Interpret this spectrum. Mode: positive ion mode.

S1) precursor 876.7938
876.8003 / 100 = precursor; 577.5175 / 64 = C37H69O4+; 603.5328 / 54 = C39H71O4+; 789.6051 / 38; 788.6115 / 19; 609.5219 / 12; 789.6396 / 10; 818.5666 / 9; 818.6115 / 9; 816.5382 / 7; 808.5622 / 6; 786.6445 / 6; 576.5153 / 6; 184.0689 / 5; 268.1283 / 5; 810.5618 / 5; 186.0736 / 5; 859.6894 / 5
ID: Level 3: TG 52:2 | C55H102O6 | [M+NH4]+. Sum composition; the individual chains are not resolved. Elutes at 418 s.

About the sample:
Organism or sample type: Homo sapiens
Treatment: one hour after acute exercise
Material: subcutaneous adipose tissue
Method: QTOF positive mode
Project: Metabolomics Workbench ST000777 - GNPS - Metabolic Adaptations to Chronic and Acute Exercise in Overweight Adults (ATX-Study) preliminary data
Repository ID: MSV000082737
